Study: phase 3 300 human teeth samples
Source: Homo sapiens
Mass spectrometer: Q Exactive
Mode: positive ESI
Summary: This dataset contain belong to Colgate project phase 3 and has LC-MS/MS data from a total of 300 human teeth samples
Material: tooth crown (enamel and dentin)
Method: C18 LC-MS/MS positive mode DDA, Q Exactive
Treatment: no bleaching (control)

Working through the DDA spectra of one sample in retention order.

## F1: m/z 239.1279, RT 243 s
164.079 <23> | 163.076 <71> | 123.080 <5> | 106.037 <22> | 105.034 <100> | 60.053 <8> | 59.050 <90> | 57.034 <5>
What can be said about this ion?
Ion C13H19O4+, likely [M+H]+ of C13H18O4; structure open. Class: Benzene and substituted derivatives. Estimated probability 0.97.
Structure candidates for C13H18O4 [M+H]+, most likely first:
- 1-(1-hydroxypropan-2-yloxy)propan-2-yl benzoate, CC(CO)OCC(C)OC(=O)c1ccccc1, p=5%
- 3-(3-hydroxypropoxy)propyl benzoate, O=C(OCCCOCCCO)c1ccccc1, p=4%
- 1-(2-hydroxypropoxy)propan-2-yl benzoate, CC(O)COCC(C)OC(=O)c1ccccc1, p=3%
- other, p=88%

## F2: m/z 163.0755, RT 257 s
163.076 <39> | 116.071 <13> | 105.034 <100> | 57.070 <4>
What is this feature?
The ion is C10H11O2+. Estimated probability 1.00.
Structure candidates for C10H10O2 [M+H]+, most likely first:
- Benzoylacetone, CC(=O)CC(=O)c1ccccc1, p=48%
- Allyl benzoate, C=CCOC(=O)c1ccccc1, p=10%
- other, p=42%

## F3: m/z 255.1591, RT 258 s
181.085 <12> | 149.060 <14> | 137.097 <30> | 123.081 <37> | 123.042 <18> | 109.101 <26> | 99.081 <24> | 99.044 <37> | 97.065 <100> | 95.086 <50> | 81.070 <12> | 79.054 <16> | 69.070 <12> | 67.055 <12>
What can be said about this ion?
Ion C14H23O4+, likely [M+H]+ of C14H22O4; structure open. Estimated probability 0.91.

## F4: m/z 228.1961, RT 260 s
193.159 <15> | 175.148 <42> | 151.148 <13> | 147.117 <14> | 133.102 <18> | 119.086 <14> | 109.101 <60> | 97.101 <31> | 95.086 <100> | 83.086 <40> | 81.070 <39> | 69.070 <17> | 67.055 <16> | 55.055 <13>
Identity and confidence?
The ion is C13H26NO2+. Class: Fatty Acyls. Estimated probability 1.00.

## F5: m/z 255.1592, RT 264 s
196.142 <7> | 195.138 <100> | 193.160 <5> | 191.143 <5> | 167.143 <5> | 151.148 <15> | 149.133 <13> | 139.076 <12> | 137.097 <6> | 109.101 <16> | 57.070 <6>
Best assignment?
Assigned ions: 195.138 C12H19O2+, 109.101 C8H13+. The ion is C14H23O4+. Estimated probability 0.99.

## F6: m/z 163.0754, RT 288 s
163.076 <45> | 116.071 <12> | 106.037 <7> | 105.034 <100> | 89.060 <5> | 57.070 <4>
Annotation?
The ion is C10H11O2+. Estimated probability 1.00.
Structure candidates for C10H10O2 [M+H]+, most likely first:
- Benzoylacetone, CC(=O)CC(=O)c1ccccc1, p=30%
- Allyl benzoate, C=CCOC(=O)c1ccccc1, p=10%
- other, p=60%

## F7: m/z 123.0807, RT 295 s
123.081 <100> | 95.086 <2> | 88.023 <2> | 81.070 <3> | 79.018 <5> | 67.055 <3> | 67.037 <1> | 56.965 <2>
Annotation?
Fragments: 81.070 C6H9+, 79.018 C5H3O+, 67.055 C5H7+. Ion C8H11O+, likely [M+H]+ of C8H10O; structure open. Estimated probability 0.93.

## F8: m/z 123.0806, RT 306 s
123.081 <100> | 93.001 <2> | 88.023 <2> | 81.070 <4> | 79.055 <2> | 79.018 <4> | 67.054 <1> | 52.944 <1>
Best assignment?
Ion C8H11O+, likely [M+H]+ of C8H10O; structure open. Estimated probability 0.98.
Structure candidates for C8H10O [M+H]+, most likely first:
- 3-methylbenzyl alcohol, Cc1cccc(CO)c1, p=20%
- 3-methylidenebicyclo[2.2.1]hept-5-en-2-ol, C=C1C2C=CC(C2)C1O, p=6%
- 7-methylbicyclo[2.2.1]hept-5-en-2-one, CC1C2C=CC1C(=O)C2, p=4%
- other, p=70%
